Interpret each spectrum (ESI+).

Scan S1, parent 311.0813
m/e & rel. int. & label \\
311.081 & 100 & precursor \\
156.078 & 30 & C6H10N3O2+ \\
156.012 & 17 & C6H6NO2S+ \\
108.045 & 7 & C6H6NO+ \\
245.103 & 5 & C12H13N4O2+ \\
92.051 & 4 &  \\
218.025 & 4 & C9H6N4OS+• \\
154.062 & 3 & C6H8N3O2+ \\
173.059 & 2 &  \\
155.069 & 2 &  \\
141.055 & 1 &  \\
157.079 & 1 &  \\
157.013 & 1 &  \\
230.078 & 1 &  \\
Result: [M+H]+ of Sulfadimethoxine (C12H14N4O4S); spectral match. COc1cc(NS(=O)(=O)c2ccc(N)cc2)nc(OC)n1 Alternative with the same formula: Sulfadoxine (COc1ncnc(NS(=O)(=O)c2ccc(N)cc2)c1OC). Belongs to Benzenoids / Benzene and substituted derivatives. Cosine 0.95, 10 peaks. RT 5.0 min.

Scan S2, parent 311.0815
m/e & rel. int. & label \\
311.081 & 100 & precursor \\
156.077 & 25 & C6H10N3O2+ \\
156.012 & 15 & C6H6NO2S+ \\
108.045 & 7 & C6H6NO+ \\
92.051 & 5 &  \\
218.025 & 4 & C9H6N4OS+• \\
245.103 & 4 & C12H13N4O2+ \\
157.079 & 2 &  \\
173.058 & 2 &  \\
154.063 & 1 &  \\
230.080 & 1 &  \\
155.070 & 1 & C8H11O3+ \\
158.008 & 1 &  \\
236.037 & 1 & C11H10NO3S+ \\
157.014 & 1 &  \\
127.054 & 1 & C10H7+ \\
Result: Sulfadimethoxine, C12H14N4O4S, [M+H]+, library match (level 2). SMILES COc1cc(NS(=O)(=O)c2ccc(N)cc2)nc(OC)n1 Alternative with the same formula: Sulfadoxine (COc1ncnc(NS(=O)(=O)c2ccc(N)cc2)c1OC). Compound class: Benzenoids / Benzene and substituted derivatives. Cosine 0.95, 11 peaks. RT 5.0 min.

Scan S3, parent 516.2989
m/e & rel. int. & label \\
480.279 & 100 & C26H42NO5S+ \\
126.023 & 46 & C2H8NO3S+ \\
462.267 & 43 & C26H40NO4S+ \\
481.282 & 30 &  \\
337.253 & 16 & C24H33O+ \\
463.271 & 12 &  \\
355.264 & 10 & C24H35O2+ \\
498.292 & 10 &  \\
159.118 & 9 & C12H15+ \\
482.277 & 8 &  \\
161.133 & 6 & C12H17+ \\
208.065 & 5 &  \\
319.242 & 5 & C24H31+ \\
338.257 & 4 &  \\
464.267 & 4 &  \\
213.165 & 3 &  \\
199.149 & 3 &  \\
450.268 & 3 &  \\
Result: taurohyocholic acid, CC(CCC(=O)NCCS(=O)(=O)O)C1CCC2C3C(O)C(O)C4CC(O)CCC4(C)C3CCC12C or a close isomer (C26H45NO7S, [M+H]+). Class: Steroids and steroid derivatives. RT 5.3 min.
Ranked candidates for C26H45NO7S [M+H]+: taurohyocholic acid, CC(CCC(=O)NCCS(=O)(=O)O)C1CCC2C3C(O)C(O)C4CC(O)CCC4(C)C3CCC12C 0.28; CC(CCC(=O)NCCS(=O)(=O)O)C1CCC2C3CC(O)C4CC(O)CCC4(C)C3CC(O)C12C 0.07; CC(CCC(=O)NCCS(=O)(=O)O)C1CCC2C3(O)CCC4CC(O)CCC4(C)C3CC(O)C12C 0.05; other 0.60

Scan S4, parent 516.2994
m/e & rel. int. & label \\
480.278 & 100 & C26H42NO5S+ \\
126.023 & 50 & C2H8NO3S+ \\
462.268 & 49 & C26H40NO4S+ \\
481.283 & 33 &  \\
337.253 & 18 & C24H33O+ \\
355.266 & 13 & C21H39O2S+ \\
463.270 & 11 &  \\
498.288 & 11 & C26H44NO6S+ \\
482.278 & 7 &  \\
319.244 & 7 & C21H35S+ \\
159.118 & 6 &  \\
161.133 & 5 &  \\
499.292 & 5 &  \\
175.148 & 4 &  \\
175.110 & 4 &  \\
135.116 & 4 &  \\
208.068 & 3 &  \\
464.275 & 3 &  \\
Result: Level 3: C26H45NO7S | [M+H]+ | taurohyocholic acid or isomer | CC(CCC(=O)NCCS(=O)(=O)O)C1CCC2C3C(O)C(O)C4CC(O)CCC4(C)C3CCC12C. Class: Steroids and steroid derivatives. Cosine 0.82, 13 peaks. RT 5.3 min.

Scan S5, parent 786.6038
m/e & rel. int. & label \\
184.073 & 100 & C5H15NO4P+ \\
786.614 & 35 &  \\
514.742 & 18 &  \\
592.568 & 18 & C38H74NO3+ \\
245.991 & 17 & C8H7O7P+• \\
453.111 & 14 &  \\
729.021 & 14 &  \\
220.068 & 13 &  \\
124.999 & 12 & C2H6O4P+ \\
322.948 & 12 &  \\
566.935 & 12 &  \\
728.113 & 12 &  \\
196.114 & 11 &  \\
184.040 & 11 & C11H6NO2+ \\
374.004 & 11 &  \\
708.667 & 11 &  \\
359.065 & 11 &  \\
500.224 & 10 &  \\
Result: Fragments are those of a phosphatidylcholine. Mass fits PC 36:2, C44H84NO8P, as [M+H]+. Only the total of carbons and double bonds is known. RT 6.2 min.

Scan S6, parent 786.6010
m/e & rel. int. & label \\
184.074 & 100 & C5H15NO4P+ \\
786.595 & 59 & precursor \\
243.897 & 18 &  \\
358.230 & 17 &  \\
185.076 & 17 &  \\
504.942 & 16 &  \\
575.973 & 16 &  \\
542.582 & 15 &  \\
365.102 & 15 &  \\
165.059 & 14 &  \\
101.960 & 14 &  \\
434.506 & 14 &  \\
511.896 & 14 &  \\
668.914 & 14 &  \\
494.221 & 13 &  \\
354.031 & 13 &  \\
522.246 & 13 &  \\
268.958 & 12 &  \\
Result: Fragments are those of a phosphatidylcholine. Mass fits PC 36:2, C44H84NO8P, as [M+H]+. Only the total of carbons and double bonds is known. RT 6.5 min.

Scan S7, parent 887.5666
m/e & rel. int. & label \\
627.538 & 100 & C41H71O4+ \\
628.537 & 34 &  \\
341.303 & 13 & C21H41O3+ \\
629.542 & 11 &  \\
95.087 & 6 &  \\
626.519 & 6 &  \\
630.551 & 4 &  \\
171.117 & 4 & C13H15+ \\
267.271 & 4 &  \\
261.112 & 4 &  \\
184.076 & 4 &  \\
97.068 & 4 &  \\
784.931 & 4 &  \\
93.073 & 3 &  \\
395.308 & 3 &  \\
181.002 & 3 &  \\
86.098 & 3 &  \\
147.120 & 3 &  \\
Result: Likely formula C47H83O13P ([M+H]+, ion C47H84O13P+). Class: Glycerophospholipids. RT 6.8 min.

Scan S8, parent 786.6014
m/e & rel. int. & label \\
184.073 & 100 & C5H15NO4P+ \\
786.604 & 41 & precursor \\
86.099 & 12 &  \\
650.505 & 9 &  \\
759.896 & 9 &  \\
784.577 & 9 &  \\
598.454 & 9 &  \\
435.437 & 8 &  \\
599.503 & 8 &  \\
642.867 & 8 &  \\
335.089 & 8 & C13H20O8P+ \\
744.271 & 8 &  \\
332.055 & 7 &  \\
440.340 & 7 &  \\
620.852 & 7 &  \\
204.086 & 7 & C8H14NO5+ \\
258.904 & 7 &  \\
452.432 & 7 &  \\
Result: Fragments are those of a phosphatidylcholine. Mass fits PC 36:2, C44H84NO8P, as [M+H]+. Only the total of carbons and double bonds is known. RT 6.8 min.

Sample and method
MS platform: maXis 4G
This injection: run type: blank
Data set: Nobel twin study blood plasma
